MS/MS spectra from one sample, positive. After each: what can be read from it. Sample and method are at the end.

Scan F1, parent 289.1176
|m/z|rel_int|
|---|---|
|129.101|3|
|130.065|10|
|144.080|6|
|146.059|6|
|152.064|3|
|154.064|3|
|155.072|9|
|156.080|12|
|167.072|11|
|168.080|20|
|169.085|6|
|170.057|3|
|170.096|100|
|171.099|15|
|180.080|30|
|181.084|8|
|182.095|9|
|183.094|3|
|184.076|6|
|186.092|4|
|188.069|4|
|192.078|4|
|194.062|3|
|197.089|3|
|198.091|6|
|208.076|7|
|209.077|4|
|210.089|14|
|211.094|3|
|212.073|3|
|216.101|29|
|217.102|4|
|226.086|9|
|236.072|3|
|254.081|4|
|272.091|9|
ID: Ion C15H17N2O4+, likely [M+H]+ of C15H16N2O4; structure open. (p = 0.98). Observed at 2.8 min.
Peak assignments: 130.065 = C9H8N+; 144.080 = C10H10N+; 156.080 = C11H10N+; 167.072 = C12H9N+•; 168.080 = C12H10N+; 170.096 = C12H12N+; 180.080 = C13H10N+; 198.091 = C13H12NO+; 208.076 = C14H10NO+; 210.089 = C11H14O4+•; 216.101 = C13H14NO2+; 226.086 = C14H12NO2+; 272.091 = C15H14NO4+
Candidates for C15H16N2O4 [M+H]+, with the chance of each: O=C(O)CCC1NC(C(=O)O)Cc2c1[nH]c1ccccc21 0.49; O=C(O)CCC1(C(=O)O)NCCc2c1[nH]c1ccccc21 0.09; something else 0.42

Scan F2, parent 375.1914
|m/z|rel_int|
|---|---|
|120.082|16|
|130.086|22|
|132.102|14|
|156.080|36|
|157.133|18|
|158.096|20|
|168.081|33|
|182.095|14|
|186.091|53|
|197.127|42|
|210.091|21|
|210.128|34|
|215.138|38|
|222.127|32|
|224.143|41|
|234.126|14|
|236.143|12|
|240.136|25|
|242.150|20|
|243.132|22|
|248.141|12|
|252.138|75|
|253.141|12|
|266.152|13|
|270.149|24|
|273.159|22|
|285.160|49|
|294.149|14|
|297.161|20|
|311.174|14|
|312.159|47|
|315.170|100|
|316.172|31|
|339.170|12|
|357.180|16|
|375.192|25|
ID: Level 4: C20H26N2O5 | [M+H]+. Observed at 3.5 min.
Peak assignments: 130.086 = C6H12NO2+; 132.102 = C6H14NO2+; 156.080 = C11H10N+; 157.133 = C8H17N2O+; 158.096 = C11H12N+; 168.081 = C12H10N+; 186.091 = C12H12NO+; 210.091 = C14H12NO+; 210.128 = C15H16N+; 215.138 = C10H19N2O3+; 222.127 = C16H16N+; 224.143 = C16H18N+; 234.126 = C17H16N+; 236.143 = C17H18N+; 248.141 = C15H20O3+•; 252.138 = C17H18NO+; 270.149 = C17H20NO2+; 273.159 = C16H21N2O2+; 285.160 = C17H21N2O2+; 311.174 = C19H23N2O2+; 312.159 = C19H22NO3+; 315.170 = C18H23N2O3+; 339.170 = C20H23N2O3+; 357.180 = C20H25N2O4+; 375.192 = precursor

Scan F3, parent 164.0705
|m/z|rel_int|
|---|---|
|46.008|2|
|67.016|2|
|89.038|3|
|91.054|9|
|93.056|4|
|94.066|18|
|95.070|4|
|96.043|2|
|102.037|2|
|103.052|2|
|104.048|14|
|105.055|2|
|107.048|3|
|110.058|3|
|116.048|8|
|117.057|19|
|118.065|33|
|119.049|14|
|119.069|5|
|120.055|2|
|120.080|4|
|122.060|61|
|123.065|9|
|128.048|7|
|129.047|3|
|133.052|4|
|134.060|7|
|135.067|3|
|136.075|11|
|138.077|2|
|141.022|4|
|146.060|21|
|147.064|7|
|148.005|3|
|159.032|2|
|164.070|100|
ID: Ion C9H10NO2+, likely [M+H]+ of C9H9NO2; structure open. (p = 0.95). Observed at 3.2 min.
Peak assignments: 89.038 = C7H5+; 91.054 = C7H7+; 104.048 = C7H6N+; 107.048 = C7H7O+; 117.057 = C8H7N+•; 118.065 = C8H8N+; 119.049 = C8H7O+; 120.080 = C8H10N+; 122.060 = C7H8NO+; 128.048 = C9H6N+; 134.060 = C8H8NO+; 136.075 = C8H10NO+; 146.060 = C9H8NO+; 164.070 = precursor
Candidates for C9H9NO2 [M+H]+, with the chance of each: O=C1CCc2cccc(O)c2N1 0.25; 5-hydroxy-3,4-dihydro-2(1h)-quinolinone, O=C1CCc2c(O)cccc2N1 0.11; O=C1CCc2cc(O)ccc2N1 0.06; something else 0.58

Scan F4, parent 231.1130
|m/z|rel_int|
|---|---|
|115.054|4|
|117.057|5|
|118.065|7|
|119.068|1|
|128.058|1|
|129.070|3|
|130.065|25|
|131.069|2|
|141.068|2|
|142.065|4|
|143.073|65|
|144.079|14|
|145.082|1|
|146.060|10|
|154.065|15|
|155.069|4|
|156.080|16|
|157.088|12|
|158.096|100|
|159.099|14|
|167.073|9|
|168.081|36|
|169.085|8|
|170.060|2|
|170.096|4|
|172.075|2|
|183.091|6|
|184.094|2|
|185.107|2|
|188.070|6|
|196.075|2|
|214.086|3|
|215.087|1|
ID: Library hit: Tetrahydroharman-3-carboxylic acid; C13H14N2O2; [M+H]+; c12[nH]c3ccccc3c1CC(C(=O)O)NC2C. Stereochemistry is not determined. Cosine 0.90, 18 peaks. Observed at 2.8 min.
Peak assignments: 118.065 = C8H8N+; 130.065 = C9H8N+ indolylmethyl (quinolinium); 142.065 = C10H8N+; 143.073 = C10H9N+•; 146.060 = C9H8NO+; 154.065 = C11H8N+; 156.080 = C11H10N+; 157.088 = C11H11N+•; 158.096 = C11H12N+; 168.081 = C12H10N+; 170.096 = C12H12N+; 188.070 = C11H10NO2+; 196.075 = C13H10NO+; 214.086 = C13H12NO2+

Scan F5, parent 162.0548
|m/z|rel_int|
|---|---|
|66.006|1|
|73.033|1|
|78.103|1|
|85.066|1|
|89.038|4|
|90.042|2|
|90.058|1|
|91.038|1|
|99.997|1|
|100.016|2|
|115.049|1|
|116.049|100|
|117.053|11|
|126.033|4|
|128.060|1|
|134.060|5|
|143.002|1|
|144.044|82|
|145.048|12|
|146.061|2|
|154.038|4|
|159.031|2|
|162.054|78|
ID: Ion C9H8NO2+, likely [M+H]+ of C9H7NO2; structure open. (p = 0.96). Observed at 2.9 min.
Peak assignments: 116.049 = C8H6N+; 134.060 = C8H8NO+; 144.044 = C9H6NO+; 162.054 = precursor
Candidates for C9H7NO2 [M+H]+, with the chance of each: 2,4-Quinolinediol, Oc1cc(O)c2ccccc2n1 0.21; 2,8-Quinolinediol, O=c1ccc2cccc(O)c2[nH]1 0.06; quinoline-2,6-diol, Oc1ccc2nc(O)ccc2c1 0.04; 7-hydroxy-1H-quinolin-2-one, O=c1ccc2ccc(O)cc2[nH]1 0.04; something else 0.65

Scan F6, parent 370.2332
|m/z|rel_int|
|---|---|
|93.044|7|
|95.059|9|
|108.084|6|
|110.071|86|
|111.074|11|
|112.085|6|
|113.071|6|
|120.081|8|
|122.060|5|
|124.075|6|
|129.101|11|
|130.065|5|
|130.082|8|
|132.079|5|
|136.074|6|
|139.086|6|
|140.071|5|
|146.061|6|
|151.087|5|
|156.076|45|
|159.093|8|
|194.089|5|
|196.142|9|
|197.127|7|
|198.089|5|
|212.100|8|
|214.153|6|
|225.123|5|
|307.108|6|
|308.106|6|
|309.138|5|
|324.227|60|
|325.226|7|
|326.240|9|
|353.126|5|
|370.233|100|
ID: Ion formula C18H32N3O5+; adduct and structure open. (p = 0.94). Observed at 3.3 min.
Peak assignments: 93.044 = C5H5N2+; 110.071 = C5H8N3+; 113.071 = C5H9N2O+; 120.081 = C8H10N+; 122.060 = C7H8NO+; 124.075 = C7H10NO+; 129.101 = C6H13N2O+; 130.065 = C9H8N+; 139.086 = C7H11N2O+; 140.071 = C7H10NO2+; 151.087 = C8H11N2O+; 156.076 = C6H10N3O2+; 225.123 = C11H17N2O3+; 324.227 = C17H30N3O3+; 370.233 = precursor

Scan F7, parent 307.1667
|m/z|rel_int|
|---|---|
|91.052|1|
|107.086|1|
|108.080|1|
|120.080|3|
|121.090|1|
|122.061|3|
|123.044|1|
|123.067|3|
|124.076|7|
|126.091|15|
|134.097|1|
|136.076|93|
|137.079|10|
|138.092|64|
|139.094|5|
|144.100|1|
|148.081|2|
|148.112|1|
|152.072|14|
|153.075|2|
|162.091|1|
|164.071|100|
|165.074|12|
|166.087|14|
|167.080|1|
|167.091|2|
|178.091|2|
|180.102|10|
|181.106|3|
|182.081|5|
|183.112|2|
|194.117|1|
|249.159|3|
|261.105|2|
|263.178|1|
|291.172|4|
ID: Ion formula C16H23N2O4+; adduct and structure open. (p = 0.99). Observed at 4.1 min.
Peak assignments: 124.076 = C7H10NO+; 126.091 = C7H12NO+; 136.076 = C8H10NO+; 138.092 = C8H12NO+; 164.071 = C9H10NO2+; 166.087 = C9H12NO2+; 180.102 = C10H14NO2+; 182.081 = C9H12NO3+

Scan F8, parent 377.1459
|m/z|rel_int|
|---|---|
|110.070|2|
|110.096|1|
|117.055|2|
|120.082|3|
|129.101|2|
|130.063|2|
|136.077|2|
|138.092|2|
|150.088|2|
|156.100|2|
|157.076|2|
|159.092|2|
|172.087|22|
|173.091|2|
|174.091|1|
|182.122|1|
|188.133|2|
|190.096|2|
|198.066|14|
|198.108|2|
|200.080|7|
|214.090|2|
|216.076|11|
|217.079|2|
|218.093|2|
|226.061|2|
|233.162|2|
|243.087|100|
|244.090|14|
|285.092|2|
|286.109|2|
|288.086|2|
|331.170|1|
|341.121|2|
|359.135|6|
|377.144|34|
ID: Best structure, with high confidence: Riboflavin, Cc1cc2nc3c(=O)[nH]c(=O)nc-3n(CC(O)C(O)C(O)CO)c2cc1C (C17H20N4O6, [M+H]+). Likely class: Pteridines and derivatives. (p = 0.92). Observed at 3.2 min.
Peak assignments: 172.087 = C10H10N3+; 198.066 = C11H8N3O+; 216.076 = C11H10N3O2+; 243.087 = C12H11N4O2+ from *n1c2nc(=O)[nH]c(=O)c-2nc2cc(C)c(C)cc21; 359.135 = C17H19N4O5+; 377.144 = precursor
Candidates for C17H20N4O6 [M+H]+, with the chance of each: Riboflavin, Cc1cc2nc3c(=O)[nH]c(=O)nc-3n(CC(O)C(O)C(O)CO)c2cc1C 0.92; something else 0.08

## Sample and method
Organisms in the study include: Homo sapiens, Rattus norvegicus
MS platform: maXis
Preparation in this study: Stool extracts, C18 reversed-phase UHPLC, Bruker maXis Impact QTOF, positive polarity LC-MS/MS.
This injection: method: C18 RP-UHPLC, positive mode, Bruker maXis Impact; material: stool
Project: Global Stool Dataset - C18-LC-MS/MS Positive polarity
